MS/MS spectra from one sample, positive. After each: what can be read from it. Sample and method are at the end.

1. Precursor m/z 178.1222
strong (>30%): 119.049 [C8H7O+ (C3H9N lost)] 178.122 [C11H16NO+ (precursor)]
medium (5-30%): 91.054 [C7H7+ (C4H9NO lost)]
weak (<5%): 120.053
Annotation?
Ion formula C11H16NO+; adduct and structure open. (p = 1.00). Retention 2.2 min.

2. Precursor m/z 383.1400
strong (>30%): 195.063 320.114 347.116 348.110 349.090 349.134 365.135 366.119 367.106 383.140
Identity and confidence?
Unknown. Retention 2.4 min.

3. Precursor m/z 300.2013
strong (>30%): 89.060 [C4H9O2+] 133.086 [C6H13O3+] 283.175 [C12H27O7+ (NH3 lost)]
medium (5-30%): 134.089 177.112 227.176 284.179
weak (<5%): 90.063
Annotation?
C12H26O7, seen as [M+NH4]+; assigned to Hexaethylene glycol, OCCOCCOCCOCCOCCOCCO. (p = 0.93). Retention 2.6 min.
Possible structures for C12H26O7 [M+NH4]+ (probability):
Hexaethylene glycol, OCCOCCOCCOCCOCCOCCO, p=0.93
not listed, p=0.07

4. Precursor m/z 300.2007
strong (>30%): 89.060 [C4H9O2+] 133.086 [C6H13O3+] 283.175 [C12H27O7+ (NH3 lost)]
medium (5-30%): 90.063 134.089 177.112 284.178
weak (<5%): 227.176
Annotation?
C12H26O7, seen as [M+NH4]+; assigned to Hexaethylene glycol, OCCOCCOCCOCCOCCOCCO. Likely class: Organooxygen compounds. (p = 0.94). Retention 2.9 min.
Possible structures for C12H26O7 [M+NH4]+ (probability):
Hexaethylene glycol, OCCOCCOCCOCCOCCOCCO, p=0.94
not listed, p=0.06

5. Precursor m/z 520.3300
strong (>30%): 89.060 [C4H9O2+] 133.086 [C6H13O3+]
medium (5-30%): 87.044 [C4H7O2+] 177.112 [C8H17O4+] 503.304 [C22H47O12+ (NH3 lost)]
weak (<5%): 134.089
Which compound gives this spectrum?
[M+NH4]+, C22H46O12, OCCOCCOCCOCCOCCOCCOCCOCCOCCOCCOCCO, undecaethylene glycol [level 2]. Retention 4.0 min.

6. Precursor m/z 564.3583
strong (>30%): 89.060 [C4H9O2+] 133.086 [C6H13O3+]
medium (5-30%): 87.044 [C4H7O2+] 177.112 [C8H17O4+] 547.333 [C24H51O13+ (NH3 lost)]
weak (<5%): 90.063 131.070 [C6H11O3+] 134.089
Annotation?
Neutral formula C24H50O13 ([M+NH4]+); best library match dodecaethylene glycol, SMILES OCCOCCOCCOCCOCCOCCOCCOCCOCCOCCOCCOCCO. Retention 4.4 min.

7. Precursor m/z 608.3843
strong (>30%): 89.060 [C4H9O2+] 133.086 [C6H13O3+]
medium (5-30%): 87.044 [C4H7O2+] 177.112 [C8H17O4+]
weak (<5%): 90.063 131.070 134.089 591.358
What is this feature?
Level 2: HO-PEG13-OH | C26H54O14 | [M+NH4]+ | OCCOCCOCCOCCOCCOCCOCCOCCOCCOCCOCCOCCOCCO. Retention 4.6 min.

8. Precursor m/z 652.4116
strong (>30%): 89.060 [C4H9O2+] 133.086 [C6H13O3+]
medium (5-30%): 87.044 [C4H7O2+] 177.112 [C8H17O4+]
weak (<5%): 90.063 131.070 [C6H11O3+] 134.089
Identity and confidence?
C28H58O15, [M+NH4]+: HO-PEG14-OH or an isomer (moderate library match). OCCOCCOCCOCCOCCOCCOCCOCCOCCOCCOCCOCCOCCOCCO. Retention 4.7 min.

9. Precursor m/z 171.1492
strong (>30%): 89.071 [C3H9N2O+ (C6H10 lost)] 171.149 [C9H19N2O+ (precursor)]
medium (5-30%): 83.086 [C6H11+ (C3H8N2O lost)]
What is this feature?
Likely formula C9H18N2O ([M+H]+, ion C9H19N2O+). (p = 0.92). Retention 5.5 min.
Possible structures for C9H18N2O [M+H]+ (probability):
2-amino-N-cyclohexylpropanamide, CC(N)C(=O)NC1CCCCC1, p=0.06
2-(methylamino)-N-(1-methylcyclopentyl)acetamide, CNCC(=O)NC1(C)CCCC1, p=0.04
1-Cyclohexyl-3-ethylurea, CCNC(=O)NC1CCCCC1, p=0.04
not listed, p=0.86

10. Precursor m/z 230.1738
strong (>30%): 177.128 [C12H17O+ (2 H2O + NH3 lost)] 195.138 [C12H19O2+ (H2O + NH3 lost)]
medium (5-30%): 113.060 [C6H9O2+] 119.086 [C9H11+] 135.117 [C10H15+ (C2H9NO3 lost)] 149.133 [C11H17+ (CH7NO3 lost)] 159.117 [C12H15+ (H9NO3 lost)] 196.142 212.165 [C12H22NO2+ (H2O lost)] 213.149 [C12H21O3+ (NH3 lost)]
Annotation?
Ion formula C12H24NO3+; adduct and structure open. (p = 1.00). Retention 6.7 min.

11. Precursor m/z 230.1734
strong (>30%): 123.080 [C8H11O+] 177.127 [C12H17O+ (2 H2O + NH3 lost)] 195.138 [C12H19O2+ (H2O + NH3 lost)]
medium (5-30%): 111.044 [C6H7O2+] 121.101 [C9H13+] 135.117 [C10H15+ (C2H9NO3 lost)] 149.133 [C11H17+ (CH7NO3 lost)] 159.117 [C12H15+ (H9NO3 lost)] 196.141 213.148 [C12H21O3+ (NH3 lost)]
Annotation?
Likely formula C12H20O3 ([M+NH4]+, ion C12H24NO3+). (p = 0.96). Retention 7.0 min.

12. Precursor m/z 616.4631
strong (>30%): 117.091 [C6H13O2+] 175.133 [C9H19O3+]
medium (5-30%): 115.075 [C6H11O2+] 118.095 233.175 [C12H25O4+] 447.348
Which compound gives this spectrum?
[M+NH4]+ of C30H62O11: PPG (10), CC(O)COC(C)COC(C)COC(C)COC(C)COC(C)COC(C)COC(C)COC(C)COC(C)CO, or an isomer much like it. (p = 0.94). Retention 9.0 min.
Possible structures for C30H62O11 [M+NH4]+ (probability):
PPG (10), CC(O)COC(C)COC(C)COC(C)COC(C)COC(C)COC(C)COC(C)COC(C)COC(C)CO, p=0.47
CC(O)COC(C)COC(C)COC(C)COC(C)COCC(C)OCC(C)OCC(C)OCC(C)OCC(C)O, p=0.10
not listed, p=0.43

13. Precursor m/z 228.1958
strong (>30%): 81.070 [C6H9+] 83.086 [C6H11+] 95.086 [C7H11+] 109.101 [C8H13+] 175.148 [C13H19+ (2 H2O + NH3 lost)]
medium (5-30%): 97.101 [C7H13+] 119.086 [C9H11+] 133.101 [C10H13+ (C3H13NO2 lost)] 147.117 [C11H15+ (C2H11NO2 lost)] 193.159 [C13H21O+ (H2O + NH3 lost)]
Identity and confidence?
Ion formula C13H26NO2+; adduct and structure open. (p = 1.00). Retention 9.4 min.

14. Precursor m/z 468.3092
strong (>30%): 104.107 [C5H14NO+] 184.074 [C5H15NO4P+]
medium (5-30%): 86.097 [C5H12N+] 125.000 [C2H6O4P+] 185.077 450.297 [C22H45NO6P+ (H2O lost)] 468.309 [C22H47NO7P+ (precursor)]
weak (<5%): 105.110
Which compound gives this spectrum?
Fragments are those of a lysophosphatidylcholine. Mass fits LPC 14:0, C22H46NO7P, as [M+H]+. Retention 9.7 min.

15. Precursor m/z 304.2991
strong (>30%): 91.054 [C7H7+] 304.299 [C21H38N+ (precursor)]
medium (5-30%): 212.237 [C14H30N+ (C7H8 lost)]
weak (<5%): 92.058 213.241
Which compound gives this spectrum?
[M]+ of C21H38N: Benzododecinium, CCCCCCCCCCCC[N+](C)(C)Cc1ccccc1, or an isomer much like it. Likely class: Benzene and substituted derivatives. (p = 0.97). Retention 9.9 min.
Possible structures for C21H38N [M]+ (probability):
Benzododecinium, CCCCCCCCCCCC[N+](C)(C)Cc1ccccc1, p=0.97
not listed, p=0.03

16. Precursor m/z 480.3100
strong (>30%): 171.138 [C10H19O2+] 339.290 [C21H39O3+]
medium (5-30%): 81.070 [C6H9+] 95.086 [C7H11+] 109.101 [C8H13+] 121.101 [C9H13+] 155.010 [C3H8O5P+] 187.097 [C9H15O4+] 308.295 [C20H38NO+] 340.293
Which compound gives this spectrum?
Fragments are those of a lysophosphatidylethanolamine. Mass fits LPE 18:1, C23H46NO7P, as [M+H]+. Retention 10.3 min.

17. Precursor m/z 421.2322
strong (>30%): 146.982 [C2H5NaO4P+] 321.143 [C12H27NaO6P+] 421.232 [C18H39NaO7P+ (precursor)]
medium (5-30%): 203.044 [C6H13NaO4P+] 221.055 [C6H15NaO5P+] 322.147
weak (<5%): 141.088 [C6H14NaO2+]
What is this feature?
Likely formula C18H39O7P ([M+Na]+, ion C18H39NaO7P+). (p = 1.00). Retention 10.4 min.
Possible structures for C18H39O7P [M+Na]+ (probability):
Tri(butoxyethyl)phosphate, CCCCOCCOP(=O)(OCCOCCCC)OCCOCCCC, p=0.17
not listed, p=0.83

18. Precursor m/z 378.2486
strong (>30%): 129.018 [C5H5O4+] 185.081 [C9H13O4+]
medium (5-30%): 130.022 157.013 [C6H5O5+] 186.084 259.154 [C13H23O5+]
weak (<5%): 139.003
Which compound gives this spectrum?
C18H32O7, seen as [M+NH4]+. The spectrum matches Tributyl citrate, CCCCOC(=O)CC(O)(CC(=O)OCCCC)C(=O)OCCCC (MSI level 2). Retention 10.5 min.

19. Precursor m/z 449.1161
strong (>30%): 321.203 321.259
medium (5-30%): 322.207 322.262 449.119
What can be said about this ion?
Not annotated. Retention 10.6 min.

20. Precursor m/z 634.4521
strong (>30%): 89.060 [C4H9O2+] 133.086 [C6H13O3+] 291.231 [C19H31O2+]
medium (5-30%): 85.101 [C6H13+] 87.044 [C4H7O2+] 121.065 [C8H9O+] 147.081 [C10H11O+] 165.091 [C10H13O2+] 177.112 [C8H17O4+] 247.206 [C17H27O+]
What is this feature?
Level 2: Nonoxynol-9 | C33H60O10 | [M+NH4]+ | CCCCCCCCCc1ccc(OCCOCCOCCOCCOCCOCCOCCOCCOCCO)cc1. Retention 10.6 min.

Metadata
Source given for the study: environmental samples
Instrument: Q Exactive
Study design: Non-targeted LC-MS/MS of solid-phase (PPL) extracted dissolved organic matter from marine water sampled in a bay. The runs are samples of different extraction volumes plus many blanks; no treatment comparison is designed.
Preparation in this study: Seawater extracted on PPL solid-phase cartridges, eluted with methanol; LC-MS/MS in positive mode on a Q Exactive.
Method: positive mode
Material: seawater dissolved organic matter
Extract: PPL solid-phase extraction
Study: Marine DOM Hawaii K-Bay Survey
